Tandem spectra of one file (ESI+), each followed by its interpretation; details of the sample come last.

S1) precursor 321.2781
'69.070': 0.21 C5H9+
'81.070': 0.25 C6H9+
'93.070': 0.12 C7H9+
'95.086': 0.28 C7H11+
'107.086': 0.11 C8H11+
'109.065': 0.23 C7H9O+
'109.101': 0.12 C8H13+
'111.081': 0.09 C7H11O+
'133.101': 0.09 C10H13+
'135.117': 0.08 C10H15+
'145.102': 0.08 C11H13+
'149.132': 0.08 C11H17+
'163.112': 0.08 C11H15O+
'321.279': 1.00 C21H37O2+ (precursor)
ID: Ion C21H37O2+, likely [M+H]+ of C21H36O2; structure open. Confidence 0.85. Elutes at 7.4 min.
Candidates for C21H36O2 [M+H]+, with the chance of each: 0.17 pregnanediol, CC(O)C1CCC2C3CCC4CC(O)CCC4(C)C3CCC12C; 0.12 1-hydroxyhenicosa-2,5,12-trien-4-one, CCCCCCCCC=CCCCCCC=CC(=O)C=CCO; 0.04 11-(3-methyl-5-pentylfuran-2-yl)undecanal, CCCCCc1cc(C)c(CCCCCCCCCCC=O)o1; 0.67 something else

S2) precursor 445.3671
'69.070': 0.36 C5H9+
'81.070': 0.51 C6H9+
'83.086': 0.32 C6H11+
'95.085': 0.37 C7H11+
'107.086': 0.55 C8H11+
'109.101': 0.43 C8H13+
'119.086': 0.25 C9H11+
'121.101': 0.25 C9H13+
'147.117': 0.32 C11H15+
'191.106': 0.64 C12H15O2+
'287.200': 0.40
'409.346': 0.23 C29H45O+
'427.358': 1.00 C29H47O2+
'445.367': 0.32 C29H49O3+ (precursor)
ID: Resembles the [M+H]+ spectrum of Ergosterol peroxide (CC(C)C(C)C=CC(C)C1CCC2C1(C)CCC1C23C=CC2(CC(O)CCC12C)OO3, m/z 429.3363); the precursor differs by +CH4. Formula C29H48O3, [M+H]+. Treat the relationship as a lead only. Elutes at 6.9 min.

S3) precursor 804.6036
'57.070': 0.13 C4H9+
'67.001': 0.05
'67.982': 0.05
'71.086': 0.24 C5H11+
'85.101': 0.11 C6H13+
'87.044': 0.11 C4H7O2+
'89.060': 1.00 C4H9O2+
'133.086': 0.32 C6H13O3+
'177.113': 0.10
'229.236': 0.06
'280.875': 0.07
'552.965': 0.07
'578.763': 0.07
ID: Ion C40H86NO14+, likely [M+NH4]+ of C40H82O14; structure open. Likely class: Organooxygen compounds. Confidence 0.93. Elutes at 7.7 min.
Candidates for C40H82O14 [M+NH4]+, with the chance of each: 0.51 CCCCCCCCCCCCCCOCCOCCOCCOCCOCCOCCOCCOCCOCCOCCOCCOCCOCCO; 0.49 something else

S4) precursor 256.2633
'57.070': 0.04 C4H9+
'69.070': 0.01 C5H9+
'71.086': 0.02 C5H11+
'74.060': 0.02 C3H8NO+
'83.086': 0.01 C6H11+
'88.076': 0.12 C4H10NO+
'95.085': 0.02 C7H11+
'100.076': 0.01 C5H10NO+
'102.091': 0.07 C5H12NO+
'256.263': 1.00 C16H34NO+ (precursor)
ID: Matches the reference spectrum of Palmitamide. Formula C16H33NO, ion [M+H]+, structure CCCCCCCCCCCCCCCC(N)=O. Branching and double-bond position are not determined by this spectrum. (Fatty Acyls). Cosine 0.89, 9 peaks. Elutes at 7.6 min.

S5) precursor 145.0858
'57.070': 0.36 C4H9+
'62.930': 0.11
'71.013': 1.00 C3H3O2+
'89.023': 0.54 C3H5O3+
'91.054': 0.04
'103.956': 0.07
'105.070': 0.07
'117.070': 0.10
'121.966': 0.65
'122.019': 0.04
'130.078': 0.05
ID: Ion C7H13O3+, likely [M+H]+ of C7H12O3; structure open. Confidence 0.99. Elutes at 7.3 min.
Candidates for C7H12O3 [M+H]+, with the chance of each: 0.45 butyl 3-oxopropanoate, CCCCOC(=O)CC=O; 0.55 something else

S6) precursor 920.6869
'57.070': 0.19 C4H9+
'69.070': 0.04
'71.086': 0.15 C5H11+
'73.065': 0.05 C4H9O+
'85.101': 0.14 C6H13+
'87.044': 0.19 C4H7O2+
'89.060': 1.00 C4H9O2+
'97.101': 0.05 C7H13+
'111.117': 0.04
'117.091': 0.06 C6H13O2+
'133.086': 0.38 C6H13O3+
'175.095': 0.03
'177.112': 0.07 C8H17O4+
'630.149': 0.04
ID: Ion C46H98NO16+, likely [M+NH4]+ of C46H94O16; structure open. Likely class: Organooxygen compounds. Confidence 0.92. Elutes at 8.3 min.

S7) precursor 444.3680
'57.070': 0.21 C4H9+
'67.054': 0.05 C5H7+
'69.070': 0.36 C5H9+
'71.086': 0.10 C5H11+
'81.070': 0.08 C6H9+
'85.101': 0.10 C6H13+
'95.086': 0.17 C7H11+
'97.065': 0.58 C6H9O+
'97.101': 0.08 C7H13+
'109.101': 0.07 C8H13+
'125.060': 1.00 C7H9O2+
'143.070': 0.74 C7H11O3+
'267.267': 0.06 C18H35O+
'409.329': 0.05
ID: The ion is C25H50NO5+. Likely class: Fatty Acyls. Confidence 1.00. Elutes at 8.9 min.

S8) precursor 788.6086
'57.070': 0.28 C4H9+
'69.070': 0.04
'71.086': 0.32 C5H11+
'73.065': 0.12 C4H9O+
'85.101': 0.14 C6H13+
'87.044': 0.06 C4H7O2+
'89.060': 1.00 C4H9O2+
'97.101': 0.05 C7H13+
'107.070': 0.03
'117.091': 0.12 C6H13O2+
'133.086': 0.43 C6H13O3+
'177.112': 0.17 C8H17O4+
ID: Ion C40H86NO13+, likely [M+NH4]+ of C40H82O13; structure open. Likely class: Organooxygen compounds. Confidence 0.98. Elutes at 8.4 min.
Candidates for C40H82O13 [M+NH4]+, with the chance of each: 0.30 CCCCCCCCCCCCCCCCOCCOCCOCCOCCOCCOCCOCCOCCOCCOCCOCCOCCO; 0.70 something else

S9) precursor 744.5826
'57.070': 0.21 C4H9+
'71.086': 0.23 C5H11+
'73.065': 0.06 C4H9O+
'85.101': 0.13 C6H13+
'87.044': 0.05 C4H7O2+
'89.060': 1.00 C4H9O2+
'97.101': 0.03
'117.091': 0.05 C6H13O2+
'133.086': 0.42 C6H13O3+
'177.111': 0.07 C8H17O4+
'372.669': 0.03
'731.953': 0.04
ID: Ion C38H82NO12+, likely [M+NH4]+ of C38H78O12; structure open. Likely class: Organooxygen compounds. Confidence 0.96. Elutes at 8.4 min.
Candidates for C38H78O12 [M+NH4]+, with the chance of each: 0.44 CCCCCCCCCCCCCCCCOCCOCCOCCOCCOCCOCCOCCOCCOCCOCCOCCO; 0.56 something else

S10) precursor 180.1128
'97.076': 0.17 C5H9N2+
'116.972': 0.09
'121.076': 0.15 C7H9N2+
'122.071': 0.08 C6H8N3+
'137.107': 0.11 C8H13N2+
'138.091': 0.09 C8H12NO+
'138.102': 0.36 C7H12N3+
'139.086': 0.14 C7H11N2O+
'139.097': 0.15
'155.975': 0.09
'162.102': 0.19 C9H12N3+
'163.086': 0.08 C9H11N2O+
'166.078': 0.15
'180.113': 1.00 C9H14N3O+ (precursor)
ID: The ion is C9H14N3O+. Confidence 0.91. Elutes at 11.8 min.

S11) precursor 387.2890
'81.070': 0.15 C6H9+
'83.086': 0.09 C6H11+
'97.101': 0.20 C7H13+
'107.085': 0.09 C8H11+
'125.096': 0.09 C8H13O+
'135.081': 0.19 C9H11O+
'151.075': 0.35 C9H11O2+
'161.096': 0.20 C11H13O+
'175.112': 0.47 C12H15O+
'177.091': 0.51 C11H13O2+
'189.128': 0.27 C13H17O+
'191.107': 1.00 C12H15O2+
'205.123': 0.36 C13H17O2+
'387.290': 0.41 C25H39O3+ (precursor)
ID: Best ion formula, uncertain: C25H39O3+. Possibly formed in the source. Confidence 0.89. Elutes at 7.4 min.

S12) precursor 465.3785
'57.070': 0.48 C4H9+
'67.054': 0.04
'69.070': 0.10 C5H9+
'71.086': 0.54 C5H11+
'81.070': 0.09 C6H9+
'83.086': 0.07 C6H11+
'85.101': 0.32 C6H13+
'89.060': 1.00
'95.086': 0.12 C7H11+
'109.101': 0.10 C8H13+
'126.022': 0.04
'133.086': 0.47
'177.112': 0.09
'187.148': 0.09 C14H19+
ID: The ion is C25H53O7+. Likely class: Organooxygen compounds. Confidence 1.00. Elutes at 7.1 min.

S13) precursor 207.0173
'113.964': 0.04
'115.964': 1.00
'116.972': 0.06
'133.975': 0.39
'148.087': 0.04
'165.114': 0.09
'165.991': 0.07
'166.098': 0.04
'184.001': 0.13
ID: No annotation. Elutes at 8.9 min.

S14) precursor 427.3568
'67.055': 0.11 C5H7+
'69.070': 0.15 C5H9+
'81.070': 0.30 C6H9+
'83.085': 0.11 C6H11+
'93.070': 0.10 C7H9+
'95.085': 0.17 C7H11+
'97.101': 0.12 C7H13+
'109.101': 0.26 C8H13+
'125.096': 0.11 C8H13O+
'147.117': 0.10 C11H15+
'149.096': 0.10 C10H13O+
'165.091': 1.00 C10H13O2+
'203.107': 0.48 C13H15O2+
'427.355': 0.45 C29H47O2+ (precursor)
ID: The ion is C29H47O2+. Likely class: Prenol lipids. Confidence 0.98. Elutes at 7.5 min.

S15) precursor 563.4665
'57.071': 0.06 C4H9+
'150.881': 0.07
'153.055': 0.11 C8H9O3+
'209.117': 1.00 C12H17O3+
'210.819': 0.07
'237.112': 0.51 C13H17O4+
'309.718': 0.07
'411.795': 0.08
ID: Ion C35H63O5+, likely [M+H]+ of C35H62O5; structure open. Confidence 0.93. Elutes at 10.4 min.

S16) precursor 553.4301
'57.070': 0.41 C4H9+
'69.070': 0.06 C5H9+
'71.086': 0.40 C5H11+
'81.070': 0.08 C6H9+
'85.101': 0.30 C6H13+
'89.060': 1.00 C4H9O2+
'95.085': 0.10 C7H11+
'97.101': 0.06 C7H13+
'107.086': 0.06 C8H11+
'109.101': 0.10 C8H13+
'125.096': 0.07 C8H13O+
'133.086': 0.52 C6H13O3+
'177.112': 0.08 C8H17O4+
'535.309': 0.06
ID: Ion C29H61O9+, likely [M+H]+ of C29H60O9; structure open. Likely class: Organooxygen compounds. Confidence 0.95. Elutes at 7.1 min.
Candidates for C29H60O9 [M+H]+, with the chance of each: 0.27 CCCCCCCCCCCCCOCCOCCOCCOCCOCCOCCOCCOCCO; 0.03 CCCCCCC(C)CCCCCOCCOCCOCCOCCOCCOCCOCCOCCO (in silico); 0.70 something else

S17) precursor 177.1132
'95.060': 0.05 C5H7N2+
'107.060': 0.04 C6H7N2+
'119.049': 0.07
'121.102': 0.03
'134.071': 0.04 C7H8N3+
'135.092': 0.06 C8H11N2+
'136.076': 0.03
'136.087': 0.17 C7H10N3+
'137.094': 0.08 C7H11N3+•
'148.086': 0.05 C8H10N3+
'150.102': 0.06 C8H12N3+
'153.980': 0.04
'160.087': 0.05 C9H10N3+
'177.113': 1.00 C9H13N4+ (precursor)
ID: The ion is C9H13N4+. Confidence 0.93. Elutes at 11.8 min.

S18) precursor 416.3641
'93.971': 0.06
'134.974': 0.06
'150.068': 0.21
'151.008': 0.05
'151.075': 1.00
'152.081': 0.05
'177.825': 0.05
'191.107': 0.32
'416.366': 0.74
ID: No annotation. Elutes at 9.9 min.

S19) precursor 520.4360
'57.070': 0.13 C4H9+
'71.086': 0.05 C5H11+
'85.101': 0.07 C6H13+
'116.134': 0.03
'149.060': 0.13 C9H9O2+
'177.055': 1.00 C10H9O3+
'213.076': 0.05
'233.117': 0.06 C14H17O3+
ID: Ion C32H58NO4+, likely [M+NH4]+ of C32H54O4; structure open. Confidence 0.99. Elutes at 10.1 min.

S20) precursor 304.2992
'57.070': 0.06 C4H9+
'71.086': 0.03 C5H11+
'77.901': 0.03
'80.050': 0.23 C5H6N+
'81.070': 0.05 C6H9+
'91.054': 0.03 C7H7+
'107.085': 0.03 C8H11+
'109.101': 0.04 C8H13+
'122.054': 0.02
'148.061': 0.03
'181.981': 0.03
'254.827': 0.03
'287.168': 0.03
'304.299': 1.00 C21H38N+ (precursor)
ID: The ion is C21H38N+. Likely class: Pyridines and derivatives. Confidence 1.00. Elutes at 7.4 min.

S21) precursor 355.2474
'57.070': 0.84 C4H9+
'67.055': 0.57 C5H7+
'81.070': 0.15 C6H9+
'83.086': 0.05 C6H11+
'95.086': 0.16 C7H11+
'107.085': 0.05 C8H11+
'109.101': 1.00 C8H13+
'119.085': 0.08 C9H11+
'121.102': 0.04
'127.112': 0.42 C8H15O+
'137.096': 0.06 C9H13O+
'155.106': 0.08 C9H15O2+
'173.117': 0.22 C9H17O3+
'355.244': 0.26 C20H35O5+ (precursor)
ID: Best ion formula, uncertain: C20H35O5+. Confidence 0.51. Elutes at 7.5 min.

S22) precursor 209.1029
'117.960': 0.63
'124.087': 0.22 C6H10N3+
'125.071': 0.10 C6H9N2O+
'125.082': 0.26 C5H9N4+
'135.970': 0.26
'149.071': 0.32 C8H9N2O+
'149.107': 0.08
'150.066': 0.57 C7H8N3O+
'150.102': 0.25 C8H12N3+
'166.098': 0.63 C8H12N3O+
'167.093': 1.00 C7H11N4O+
'168.077': 0.12 C7H10N3O2+
'192.077': 0.07 C9H10N3O2+
'209.105': 0.42 C9H13N4O2+ (precursor)
ID: The ion is C9H13N4O2+. Confidence 0.99. Elutes at 11.7 min.
Candidates for C9H12N4O2 [M+H]+, with the chance of each: 0.10 N-(2-acetamido-6-methylpyrimidin-4-yl)acetamide, CC(=O)Nc1cc(C)nc(NC(C)=O)n1; 0.90 something else

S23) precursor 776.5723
'57.070': 0.21 C4H9+
'71.086': 0.17 C5H11+
'73.065': 0.05 C4H9O+
'83.085': 0.03
'85.101': 0.16 C6H13+
'87.044': 0.14 C4H7O2+
'89.060': 1.00 C4H9O2+
'97.101': 0.09 C7H13+
'107.085': 0.03
'117.091': 0.04
'125.096': 0.04
'133.086': 0.37 C6H13O3+
'177.112': 0.10 C8H17O4+
'227.128': 0.10 C12H19O4+
ID: Ion C38H82NO14+, likely [M+NH4]+ of C38H78O14; structure open. Likely class: Organooxygen compounds. Confidence 0.91. Elutes at 7.0 min.
Candidates for C38H78O14 [M+NH4]+, with the chance of each: 0.47 CCCCCCCCCCCCOCCOCCOCCOCCOCCOCCOCCOCCOCCOCCOCCOCCOCCO; 0.53 something else

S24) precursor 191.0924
'107.060': 0.08 C6H7N2+
'108.056': 0.06 C5H6N3+
'109.039': 0.06 C5H5N2O+
'125.071': 0.05 C6H9N2O+
'148.087': 0.20 C8H10N3+
'149.071': 0.06 C8H9N2O+
'149.082': 0.16 C7H9N4+
'149.107': 0.05
'150.066': 0.10 C7H8N3O+
'150.077': 0.04
'150.103': 0.07
'163.098': 0.05 C8H11N4+
'173.082': 0.08 C9H9N4+
'191.093': 1.00 C9H11N4O+ (precursor)
ID: The ion is C9H11N4O+. Confidence 1.00. Elutes at 11.7 min.

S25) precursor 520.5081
'82.065': 0.03
'252.270': 0.14
'264.268': 1.00 C18H34N+
'265.273': 0.07
'282.279': 0.17 C18H36NO+
'296.691': 0.04
'369.346': 0.04
'463.883': 0.03
ID: Head-group and chain ions give ceramide: Cer 18:1;O2/16:0, C34H67NO3, [M+H-H2O]+. Double-bond positions are not determined. Elutes at 10.4 min.

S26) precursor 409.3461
'81.070': 0.27 C6H9+
'95.086': 0.24 C7H11+
'107.085': 0.21 C8H11+
'109.101': 0.13 C8H13+
'147.116': 0.19 C11H15+
'149.133': 0.12 C11H17+
'177.164': 0.24 C13H21+
'189.163': 0.20 C14H21+
'201.164': 0.52 C15H21+
'203.180': 0.21 C15H23+
'215.180': 0.23 C16H23+
'257.046': 0.12
'391.335': 0.11 C29H43+
'409.346': 1.00 C29H45O+ (precursor)
ID: The ion is C29H45O+. Confidence 1.00. Elutes at 8.1 min.

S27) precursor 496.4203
'57.070': 0.30 C4H9+
'69.070': 0.04 C5H9+
'70.066': 0.04
'71.086': 0.24 C5H11+
'73.065': 0.06 C4H9O+
'85.101': 0.24 C6H13+
'89.060': 1.00
'97.101': 0.06 C7H13+
'133.086': 0.51
'155.010': 0.06
'177.113': 0.05
'262.260': 0.04
'283.175': 0.06 C12H27O7+
'433.337': 0.05
ID: Ion C26H58NO7+, likely [M+NH4]+ of C26H54O7; structure open. Likely class: Organooxygen compounds. Confidence 0.98. Elutes at 7.9 min.
Candidates for C26H54O7 [M+NH4]+, with the chance of each: 0.53 3,6,9,12,15,18-Hexaoxadotriacontan-1-ol, CCCCCCCCCCCCCCOCCOCCOCCOCCOCCOCCO; 0.47 something else

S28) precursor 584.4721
'57.070': 0.38 C4H9+
'71.086': 0.70 C5H11+
'83.086': 0.09 C6H11+
'85.101': 0.29 C6H13+
'87.044': 0.07 C4H7O2+
'89.060': 1.00 C4H9O2+
'93.070': 0.09 C7H9+
'95.086': 0.07 C7H11+
'97.101': 0.10 C7H13+
'103.039': 0.15 C4H7O3+
'107.086': 0.07 C8H11+
'109.065': 0.08 C7H9O+
'133.086': 0.54 C6H13O3+
'177.112': 0.11 C8H17O4+
ID: Ion C30H66NO9+, likely [M+NH4]+ of C30H62O9; structure open. Likely class: Organooxygen compounds. Confidence 0.96. Elutes at 7.3 min.
Candidates for C30H62O9 [M+NH4]+, with the chance of each: 0.50 CCCCCCCCCCCCCCOCCOCCOCCOCCOCCOCCOCCOCCO; 0.50 something else

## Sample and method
Source: Homo sapiens
Mass spectrometer: Q Exactive
Study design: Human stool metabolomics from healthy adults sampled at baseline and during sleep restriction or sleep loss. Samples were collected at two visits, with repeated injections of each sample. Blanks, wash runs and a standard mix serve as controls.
Treatment: sleep restriction/sleep loss
Extract: ethanol-water (9:1)
Time: visit 1
Method: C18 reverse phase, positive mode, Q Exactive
Material: stool
Dataset: ONR Primary - Stool
Tags: metabolomics, GNPS, Humans, Sleep
